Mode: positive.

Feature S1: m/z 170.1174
55.0545 <22> [C4H7+ (C5H9NO2 lost)]
72.0443 <28> [C3H6NO+ (C6H10O lost)]
79.0542 <27> [C6H7+ (C3H9NO2 lost)]
83.0854 <52> [C6H11+ (C3H5NO2 lost)]
89.0708 <52>
97.1011 <66> [C7H13+ (C2H3NO2 lost)]
107.0854 <75> [C8H11+ (CH5NO2 lost)]
124.1120 <39> [C8H14N+ (CH2O2 lost)]
125.0596 <100> [C7H9O2+ (C2H7N lost)]
125.0960 <79> [C8H13O+ (CH3NO lost)]
128.9506 <35>
135.0803 <33> [C9H11O+ (H2O + NH3 lost)]
142.1225 <34> [C8H16NO+ (CO lost)]
146.9612 <42>
148.0183 <40>
153.0546 <23>
153.0908 <28> [C9H13O2+ (NH3 lost)]
170.1180 <76> [C9H16NO2+ precursor]
Annotation: Composition C9H16NO2+; not identified further. (p = 1.00). Retention 2.7 min.

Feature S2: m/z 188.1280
67.0543 <5> [C5H7+ (C4H11NO3 lost)]
72.0444 <10> [C3H6NO+ (C6H12O2 lost)]
83.0854 <10> [C6H11+ (C3H7NO3 lost)]
86.0963 <24> [C5H12N+ (C4H6O3 lost)]
97.1011 <23> [C7H13+ (C2H5NO3 lost)]
104.0705 <6> [C4H10NO2+ (C5H8O lost)]
107.0854 <24> [C8H11+ (CH7NO3 lost)]
124.1120 <9> [C8H14N+ (CH2O2 + H2O lost)]
125.0960 <32> [C8H13O+ (CH5NO2 lost)]
128.1069 <35> [C7H14NO+ (C2H4O2 lost)]
135.0803 <19> [C9H11O+ (2 H2O + NH3 lost)]
137.0596 <8>
142.1225 <19> [C8H16NO+ (CH2O2 lost)]
146.1174 <33> [C7H16NO2+ (C2H2O lost)]
152.1067 <6> [C9H14NO+ (2 H2O lost)]
153.0908 <18> [C9H13O2+ (H2O + NH3 lost)]
170.1173 <100> [C9H16NO2+ (H2O lost)]
171.1204 <6>
Annotation: Ion C9H18NO3+, likely [M+H]+ of C9H17NO3; structure open. Class: Fatty Acyls. (p = 0.93). Retention 2.7 min.
Possible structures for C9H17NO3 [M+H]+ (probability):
- 0.52 9-amino-9-oxononanoic acid, NC(=O)CCCCCCCC(=O)O
- 0.07 8-amino-7-oxononanoic acid, CC(N)C(=O)CCCCCC(=O)O
- 0.05 8-amino-2-methyl-8-oxooctanoic acid, CC(CCCCCC(N)=O)C(=O)O
- 0.36 something else

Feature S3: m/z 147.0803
91.0541 <38> [C7H7+ (C3H4O lost)]
92.0495 <1>
92.0575 <2>
103.0544 <1>
105.0697 <4> [C8H9+ (C2H2O lost)]
106.0652 <1>
117.0696 <2> [C9H9+ (CH2O lost)]
118.0653 <3>
119.0491 <11> [C8H7O+ (C2H4 lost)]
119.0854 <6> [C9H11+ (CO lost)]
120.0444 <4>
120.0808 <1>
123.9642 <3>
124.0146 <2>
129.0697 <19> [C10H9+ (H2O lost)]
130.0651 <2>
130.0736 <1>
147.0803 <100> [C10H11O+ precursor]
Annotation: Composition C10H11O+; not identified further. Class: Benzene and substituted derivatives. (p = 1.00). Retention 2.7 min.
Possible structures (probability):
- 0.30 2-Methyl-3-phenyl-2-propenal, CC(C=O)=Cc1ccccc1 as [M+H]+
- 0.08 5-(cyclopenten-1-yl)-4-hydroxycyclopent-2-en-1-one, O=C1C=CC(O)C1C1=CCCC1 as [M+H-H2O]+
- 0.05 2-phenylbut-3-enal, C=CC(C=O)c1ccccc1 as [M+H]+
- 0.57 something else

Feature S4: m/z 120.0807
65.0387 <11> [C5H5+ (C3H5N lost)]
79.0543 <2>
91.0541 <9> [C7H7+ (CH3N lost)]
92.0494 <100> [C6H6N+ (C2H4 lost)]
93.0527 <4>
93.0698 <12> [C7H9+ (HCN lost)]
95.0490 <2>
103.0541 <14> [C8H7+ (NH3 lost)]
105.0696 <1>
110.0599 <2>
120.0806 <73> [C8H10N+ precursor]
Annotation: Composition C8H10N+; not identified further. (p = 1.00). Retention 2.7 min.

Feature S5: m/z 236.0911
69.0699 <12> [C5H9+ (C7H5NO4 lost)]
91.0541 <7> [C7H7+ (C5H7NO4 lost)]
119.0854 <5> [C9H11+ (C3H3NO4 lost)]
121.0647 <6> [C8H9O+ (C4H5NO3 lost)]
147.1166 <5>
157.1009 <6>
159.1166 <7>
161.0956 <5> [C11H13O+ (CHNO3 lost)]
162.0904 <6> [C10H12NO+ (C2H2O3 lost)]
175.0750 <5> [C11H11O2+ (CH3NO2 lost)]
175.1114 <11>
189.0906 <7>
189.1271 <5>
191.0694 <5> [C11H11O3+ (CH3NO lost)]
193.0494 <15> [C10H9O4+ (C2H5N lost)]
217.0851 <12>
218.0804 <12> [C12H12NO3+ (H2O lost)]
236.0911 <100> [C12H14NO4+ precursor]
Annotation: Ion formula probably C12H14NO4+. (p = 0.70). Retention 2.8 min.

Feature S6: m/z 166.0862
84.9596 <19>
93.0698 <2>
102.9701 <5>
103.0541 <2>
107.0490 <2>
107.0854 <3>
120.0443 <11> [C7H6NO+ (C2H6O lost)]
120.0806 <100> [C8H10N+ (CH2O2 lost)]
120.9806 <2>
121.0840 <6>
121.1010 <2>
125.0595 <3>
131.0490 <3>
143.9967 <2>
148.0390 <6>
149.0596 <3>
149.0959 <1>
166.0857 <7> [C9H12NO2+ precursor]
Annotation: Composition C9H12NO2+; not identified further. May be an in-source fragment. (p = 1.00). Retention 2.8 min.

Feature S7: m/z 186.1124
57.0701 <79> [C4H9+ (C5H7NO3 lost)]
61.0286 <15> [C2H5O2+ (C7H11NO lost)]
67.0543 <8> [C5H7+ (C4H9NO3 lost)]
81.0698 <27> [C6H9+ (C3H7NO3 lost)]
83.0854 <58> [C6H11+ (C3H5NO3 lost)]
85.0283 <40> [C4H5O2+ (C5H11NO lost)]
85.0647 <10> [C5H9O+ (C4H7NO2 lost)]
93.0698 <9> [C7H9+ (C2H7NO3 lost)]
102.0549 <69> [C4H8NO2+ (C5H8O lost)]
102.0913 <76> [C5H12NO+ (C4H4O2 lost)]
104.0341 <100> [C3H6NO3+ (C6H10 lost)]
121.1010 <26>
123.0803 <8> [C8H11O+ (CH5NO2 lost)]
123.1167 <10>
134.0305 <15>
143.0358 <12>
167.1064 <16>
186.1122 <41> [C9H16NO3+ precursor]
Annotation: Composition C9H16NO3+; not identified further. (p = 0.93). Retention 2.8 min.

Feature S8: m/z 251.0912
139.0389 <4> [C7H7O3+ (C6H8O2 lost)]
139.0737 <3>
141.0545 <4> [C7H9O3+ (C6H6O2 lost)]
145.1011 <4> [C11H13+ (C2H2O5 lost)]
151.0738 <3>
161.0596 <4> [C10H9O2+ (C3H6O3 lost)]
177.0544 <13> [C10H9O3+ (C3H6O2 lost)]
177.0903 <4> [C11H13O2+ (C2H2O3 lost)]
187.1114 <6>
189.0545 <7> [C11H9O3+ (C2H6O2 lost)]
191.0701 <15> [C11H11O3+ (C2H4O2 lost)]
191.1052 <3>
205.0854 <7> [C12H13O3+ (CH2O2 lost)]
207.0650 <46> [C11H11O4+ (C2H4O lost)]
209.1160 <3>
233.0805 <27> [C13H13O4+ (H2O lost)]
233.1144 <5>
251.0910 <100> [C13H15O5+ precursor]
Annotation: Ion C13H15O5+, likely [M+H]+ of C13H14O5; structure open. (p = 0.83). Retention 2.9 min.

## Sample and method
Sample origin: Alternaria
Mass spectrometer: Q Exactive
Preparation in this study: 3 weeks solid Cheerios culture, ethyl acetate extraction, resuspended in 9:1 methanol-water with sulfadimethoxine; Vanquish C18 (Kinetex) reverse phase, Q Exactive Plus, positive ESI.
Time: 3 weeks
Material: fungal culture extract
Method: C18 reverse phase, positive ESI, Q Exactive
Extract: ethyl acetate
Data set: Chemical and Genetic Fungal Diversity
Tags: LCMS, ALTERNARIA
MassIVE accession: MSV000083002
